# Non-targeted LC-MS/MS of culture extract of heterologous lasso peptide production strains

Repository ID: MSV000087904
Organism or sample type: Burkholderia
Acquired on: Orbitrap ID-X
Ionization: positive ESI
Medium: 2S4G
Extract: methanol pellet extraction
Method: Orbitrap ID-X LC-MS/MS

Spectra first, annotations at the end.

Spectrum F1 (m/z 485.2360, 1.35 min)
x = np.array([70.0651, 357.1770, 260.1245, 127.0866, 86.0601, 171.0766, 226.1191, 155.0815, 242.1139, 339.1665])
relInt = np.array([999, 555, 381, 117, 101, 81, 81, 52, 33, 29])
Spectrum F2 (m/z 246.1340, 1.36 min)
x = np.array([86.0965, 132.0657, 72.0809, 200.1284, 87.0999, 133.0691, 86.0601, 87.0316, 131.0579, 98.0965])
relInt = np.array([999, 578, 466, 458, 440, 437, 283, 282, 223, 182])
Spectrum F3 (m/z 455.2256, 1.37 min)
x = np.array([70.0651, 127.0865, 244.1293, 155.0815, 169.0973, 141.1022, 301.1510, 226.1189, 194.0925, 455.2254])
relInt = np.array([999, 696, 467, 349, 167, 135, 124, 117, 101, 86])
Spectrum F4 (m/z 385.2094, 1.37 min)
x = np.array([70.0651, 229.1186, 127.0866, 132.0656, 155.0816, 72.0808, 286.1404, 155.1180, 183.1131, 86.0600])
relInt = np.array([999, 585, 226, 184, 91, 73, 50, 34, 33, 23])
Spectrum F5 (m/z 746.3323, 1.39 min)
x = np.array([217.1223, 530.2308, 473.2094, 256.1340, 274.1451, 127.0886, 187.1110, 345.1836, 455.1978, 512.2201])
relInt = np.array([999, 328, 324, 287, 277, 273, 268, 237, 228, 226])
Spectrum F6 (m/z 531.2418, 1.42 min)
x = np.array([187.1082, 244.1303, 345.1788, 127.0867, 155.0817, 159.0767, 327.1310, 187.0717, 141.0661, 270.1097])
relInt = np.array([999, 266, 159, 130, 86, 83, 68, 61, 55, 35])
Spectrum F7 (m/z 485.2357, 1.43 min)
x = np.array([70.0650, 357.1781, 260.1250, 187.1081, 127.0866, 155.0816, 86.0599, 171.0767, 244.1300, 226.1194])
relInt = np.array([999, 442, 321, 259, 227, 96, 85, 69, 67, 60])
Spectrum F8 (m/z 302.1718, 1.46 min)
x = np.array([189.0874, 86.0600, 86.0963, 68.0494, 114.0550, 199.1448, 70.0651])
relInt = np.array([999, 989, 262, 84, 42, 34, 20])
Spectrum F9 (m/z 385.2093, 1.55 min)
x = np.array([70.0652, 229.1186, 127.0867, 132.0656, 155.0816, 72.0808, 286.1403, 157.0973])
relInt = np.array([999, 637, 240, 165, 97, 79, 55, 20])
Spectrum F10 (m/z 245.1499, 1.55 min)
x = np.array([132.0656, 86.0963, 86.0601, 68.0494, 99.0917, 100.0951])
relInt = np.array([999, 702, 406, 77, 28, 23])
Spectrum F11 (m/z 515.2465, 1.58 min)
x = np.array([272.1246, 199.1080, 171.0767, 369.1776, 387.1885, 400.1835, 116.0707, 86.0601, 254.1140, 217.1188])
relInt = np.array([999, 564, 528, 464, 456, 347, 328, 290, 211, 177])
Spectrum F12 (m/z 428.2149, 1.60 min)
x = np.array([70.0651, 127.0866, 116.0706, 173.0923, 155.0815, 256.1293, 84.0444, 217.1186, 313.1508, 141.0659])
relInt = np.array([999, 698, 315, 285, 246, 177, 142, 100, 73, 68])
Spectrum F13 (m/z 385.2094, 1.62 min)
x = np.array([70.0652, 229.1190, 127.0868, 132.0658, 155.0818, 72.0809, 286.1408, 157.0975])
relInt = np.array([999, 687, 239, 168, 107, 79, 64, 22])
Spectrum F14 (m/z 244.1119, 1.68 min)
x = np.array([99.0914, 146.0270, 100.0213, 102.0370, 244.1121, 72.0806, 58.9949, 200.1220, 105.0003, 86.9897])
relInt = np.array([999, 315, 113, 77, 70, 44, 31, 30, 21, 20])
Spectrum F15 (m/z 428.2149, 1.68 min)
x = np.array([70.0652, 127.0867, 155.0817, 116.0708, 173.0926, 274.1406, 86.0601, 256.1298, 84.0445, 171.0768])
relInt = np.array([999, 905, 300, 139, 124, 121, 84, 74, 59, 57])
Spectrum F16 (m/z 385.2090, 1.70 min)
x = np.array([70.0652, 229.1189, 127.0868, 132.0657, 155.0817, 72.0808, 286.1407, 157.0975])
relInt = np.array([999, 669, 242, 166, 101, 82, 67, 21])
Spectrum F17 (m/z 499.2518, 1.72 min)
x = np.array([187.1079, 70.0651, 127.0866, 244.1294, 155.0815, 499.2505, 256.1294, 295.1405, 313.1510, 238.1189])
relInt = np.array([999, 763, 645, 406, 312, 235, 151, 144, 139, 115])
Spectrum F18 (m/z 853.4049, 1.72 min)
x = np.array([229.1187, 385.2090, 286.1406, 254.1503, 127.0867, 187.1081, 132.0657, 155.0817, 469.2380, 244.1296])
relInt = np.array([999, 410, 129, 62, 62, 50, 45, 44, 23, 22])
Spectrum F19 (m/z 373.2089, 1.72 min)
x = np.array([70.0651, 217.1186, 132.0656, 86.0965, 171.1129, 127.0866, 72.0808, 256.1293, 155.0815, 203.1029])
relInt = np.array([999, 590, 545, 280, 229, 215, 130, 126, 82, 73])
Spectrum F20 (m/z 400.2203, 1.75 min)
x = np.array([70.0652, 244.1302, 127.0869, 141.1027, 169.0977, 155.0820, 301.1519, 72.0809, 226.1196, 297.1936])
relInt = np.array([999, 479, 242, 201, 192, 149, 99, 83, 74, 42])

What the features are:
F1 (485.2360): Ion C20H33N6O8+, likely [M+H]+ of C20H32N6O8; structure open. Class: Polypeptides.
Peak formulas, by exact mass: 70.0651 C4H8N+ | 86.0601 C4H8NO+ | 127.0866 C6H11N2O+ | 155.0815 C7H11N2O2+ | 171.0766 C7H11N2O3+ | 226.1191 C10H16N3O3+ | 260.1245 C10H18N3O5+ | 357.1770 C15H25N4O6+
F2 (246.1340): Ion C11H20NO5+, likely [M+H]+ of C11H19NO5; structure open. Class: Carboxylic acids and derivatives.
Candidates for C11H19NO5 [M+H]+, with the chance of each: CC(C)CC(C(=O)O)N1CC(O)CC1C(=O)O 30% | CCC(C)C(C(=O)O)N1CC(O)CC1C(=O)O (in silico) 6% | other 64%
Peak formulas, by exact mass: 72.0809 C4H10N+ | 86.0601 C4H8NO+ | 86.0965 C5H12N+ | 98.0965 C6H12N+ | 132.0657 C5H10NO3+ | 200.1284 C10H18NO3+ (loss of CH2O2)
F3 (455.2256): Ion C19H31N6O7+, likely [M+H]+ of C19H30N6O7; structure open. Class: Polypeptides.
Candidates for C19H30N6O7 [M+H]+, with the chance of each: CC(NC(=O)C1CCCN1C(=O)CNC(=O)C1CCCN1C(=O)CN)C(=O)NCC(=O)O (in silico) 19% | other 81%
Peak formulas, by exact mass: 70.0651 C4H8N+ | 127.0865 C6H11N2O+ | 141.1022 C7H13N2O+ | 155.0815 C7H11N2O2+ | 169.0973 C8H13N2O2+ | 194.0925 C9H12N3O2+ | 226.1189 C10H16N3O3+ | 244.1293 C10H18N3O4+ | 301.1510 C12H21N4O5+ | 455.2254 C19H31N6O7+ (precursor)
F4 (385.2094): Ion C17H29N4O6+, likely [M+H]+ of C17H28N4O6; structure open.
Candidates for C17H28N4O6 [M+H]+, with the chance of each: CC(C)C(N)C(=O)NCC(=O)N1CCCC1C(=O)N1CC(O)CC1C(=O)O (in silico) 19% | other 81%
Peak formulas, by exact mass: 70.0651 C4H8N+ | 72.0808 C4H10N+ | 127.0866 C6H11N2O+ | 132.0656 C5H10NO3+ | 155.0816 C7H11N2O2+ | 229.1186 C10H17N2O4+ | 286.1404 C12H20N3O5+ (loss of C5H9NO)
F5 (746.3323): Unassigned.
F6 (531.2418): Ion C21H35N6O10+, likely [M+H]+ of C21H34N6O10; structure open. Class: Polypeptides.
Peak formulas, by exact mass: 127.0867 C6H11N2O+ | 141.0661 C6H9N2O2+ | 155.0817 C7H11N2O2+ | 159.0767 C6H11N2O3+ | 187.0717 C7H11N2O4+ | 187.1082 C8H15N2O3+ | 327.1310 C13H19N4O6+
F7 (485.2357): Ion C20H33N6O8+, likely [M+H]+ of C20H32N6O8; structure open. Class: Polypeptides.
Peak formulas, by exact mass: 70.0650 C4H8N+ | 86.0599 C4H8NO+ | 127.0866 C6H11N2O+ | 155.0816 C7H11N2O2+ | 171.0767 C7H11N2O3+ | 187.1081 C8H15N2O3+ | 226.1194 C10H16N3O3+ | 244.1300 C10H18N3O4+ | 260.1250 C10H18N3O5+
F8 (302.1718): Ion C13H24N3O5+, likely [M+H]+ of C13H23N3O5; structure open. Class: Carboxylic acids and derivatives.
Candidates for C13H23N3O5 [M+H]+, with the chance of each: CC(C)CC(N)C(=O)N1CC(O)CC1C(=O)NCC(=O)O (in silico) 9% | CCC(C)C(N)C(=O)N1CC(O)CC1C(=O)NCC(=O)O (in silico) 6% | other 85%
Peak formulas, by exact mass: 68.0494 C4H6N+ | 86.0600 C4H8NO+ | 86.0963 C5H12N+ | 114.0550 C5H8NO2+ | 189.0874 C7H13N2O4+
F9 (385.2093): Ion C17H29N4O6+, likely [M+H]+ of C17H28N4O6; structure open.
Candidates for C17H28N4O6 [M+H]+, with the chance of each: CC(C)C(N)C(=O)NCC(=O)N1CCCC1C(=O)N1CC(O)CC1C(=O)O (in silico) 19% | other 81%
Peak formulas, by exact mass: 70.0652 C4H8N+ | 72.0808 C4H10N+ | 127.0867 C6H11N2O+ | 132.0656 C5H10NO3+ | 155.0816 C7H11N2O2+ | 229.1186 C10H17N2O4+ | 286.1403 C12H20N3O5+ (loss of C5H9NO)
F10 (245.1499): Composition C11H21N2O4+; not identified further. Class: Carboxylic acids and derivatives.
Peak formulas, by exact mass: 68.0494 C4H6N+ | 86.0601 C4H8NO+ | 86.0963 C5H12N+ | 132.0656 C5H10NO3+
F11 (515.2465): Ion C21H35N6O9+, likely [M+H]+ of C21H34N6O9; structure open.
Peak formulas, by exact mass: 86.0601 C4H8NO+ | 116.0707 C5H10NO2+ | 171.0767 C7H11N2O3+ | 199.1080 C9H15N2O3+ | 254.1140 C11H16N3O4+ | 272.1246 C11H18N3O5+ | 369.1776 C16H25N4O6+ | 387.1885 C16H27N4O7+ | 400.1835 C16H26N5O7+
F12 (428.2149): Ion C18H30N5O7+, likely [M+H]+ of C18H29N5O7; structure open. Class: Polypeptides.
Candidates for C18H29N5O7 [M+H]+, with the chance of each: CC(O)C(NC(=O)C1CCCN1C(=O)CN)C(=O)NCC(=O)N1CCCC1C(=O)O (in silico) 18% | other 82%
Peak formulas, by exact mass: 70.0651 C4H8N+ | 84.0444 C4H6NO+ | 116.0706 C5H10NO2+ | 127.0866 C6H11N2O+ | 141.0659 C6H9N2O2+ | 155.0815 C7H11N2O2+ | 173.0923 C7H13N2O3+ | 217.1186 C9H17N2O4+ | 256.1293 C11H18N3O4+ | 313.1508 C13H21N4O5+
F13 (385.2094): Ion C17H29N4O6+, likely [M+H]+ of C17H28N4O6; structure open.
Candidates for C17H28N4O6 [M+H]+, with the chance of each: CC(C)C(N)C(=O)NCC(=O)N1CCCC1C(=O)N1CC(O)CC1C(=O)O (in silico) 19% | other 81%
Peak formulas, by exact mass: 70.0652 C4H8N+ | 72.0809 C4H10N+ | 127.0868 C6H11N2O+ | 132.0658 C5H10NO3+ | 155.0818 C7H11N2O2+ | 229.1190 C10H17N2O4+
F14 (244.1119): Ion formula probably C10H18N3O2S+.
Peak formulas, by exact mass: 72.0806 C4H10N+ | 99.0914 C5H11N2+ | 100.0213 C4H6NS+ | 102.0370 C4H8NS+ | 146.0270 C5H8NO2S+ (loss of C5H10N2) | 244.1121 C10H18N3O2S+ (precursor)
F15 (428.2149): Ion C18H30N5O7+, likely [M+H]+ of C18H29N5O7; structure open. Class: Polypeptides.
Candidates for C18H29N5O7 [M+H]+, with the chance of each: CC(O)C(NC(=O)C1CCCN1C(=O)CN)C(=O)NCC(=O)N1CCCC1C(=O)O (in silico) 18% | other 82%
Peak formulas, by exact mass: 70.0652 C4H8N+ | 84.0445 C4H6NO+ | 86.0601 C4H8NO+ | 116.0708 C5H10NO2+ | 127.0867 C6H11N2O+ | 155.0817 C7H11N2O2+ | 171.0768 C7H11N2O3+ | 173.0926 C7H13N2O3+ | 256.1298 C11H18N3O4+ | 274.1406 C11H20N3O5+
F16 (385.2090): Ion C17H29N4O6+, likely [M+H]+ of C17H28N4O6; structure open.
Candidates for C17H28N4O6 [M+H]+, with the chance of each: CC(C)C(N)C(=O)NCC(=O)N1CCCC1C(=O)N1CC(O)CC1C(=O)O (in silico) 19% | other 81%
Peak formulas, by exact mass: 70.0652 C4H8N+ | 72.0808 C4H10N+ | 127.0868 C6H11N2O+ | 132.0657 C5H10NO3+ | 155.0817 C7H11N2O2+ | 229.1189 C10H17N2O4+ | 286.1407 C12H20N3O5+ (loss of C5H9NO)
F17 (499.2518): Ion C21H35N6O8+, likely [M+H]+ of C21H34N6O8; structure open. Class: Polypeptides.
Candidates for C21H34N6O8 [M+H]+, with the chance of each: CC(NC(=O)C1CCCN1C(=O)CNC(=O)C(NC(=O)C1CCCN1C(=O)CN)C(C)O)C(=O)O (in silico) 18% | other 82%
Peak formulas, by exact mass: 70.0651 C4H8N+ | 127.0866 C6H11N2O+ | 155.0815 C7H11N2O2+ | 187.1079 C8H15N2O3+ | 238.1189 C11H16N3O3+ | 244.1294 C10H18N3O4+ | 256.1294 C11H18N3O4+ | 295.1405 C13H19N4O4+ | 313.1510 C13H21N4O5+ | 499.2505 C21H35N6O8+ (precursor)
F18 (853.4049): Unknown.
F19 (373.2089): Ion C16H29N4O6+, likely [M+H]+ of C16H28N4O6; structure open. Class: Polypeptides.
Candidates for C16H28N4O6 [M+H]+, with the chance of each: CC(C)C(N)C(=O)NCC(=O)N1CCCC1C(=O)NC(C(=O)O)C(C)O (in silico) 16% | other 84%
Peak formulas, by exact mass: 70.0651 C4H8N+ | 72.0808 C4H10N+ | 86.0965 C5H12N+ | 127.0866 C6H11N2O+ | 132.0656 C5H10NO3+ | 155.0815 C7H11N2O2+ | 171.1129 C8H15N2O2+ | 203.1029 C8H15N2O4+ | 217.1186 C9H17N2O4+ | 256.1293 C11H18N3O4+
F20 (400.2203): Ion C17H30N5O6+, likely [M+H]+ of C17H29N5O6; structure open. Class: Polypeptides.
Candidates for C17H29N5O6 [M+H]+, with the chance of each: CC(NC(=O)C1CCCN1C(=O)CNC(=O)C(N)C(C)C)C(=O)NCC(=O)O (in silico) 20% | other 80%
Peak formulas, by exact mass: 70.0652 C4H8N+ | 72.0809 C4H10N+ | 127.0869 C6H11N2O+ | 141.1027 C7H13N2O+ | 155.0820 C7H11N2O2+ | 169.0977 C8H13N2O2+
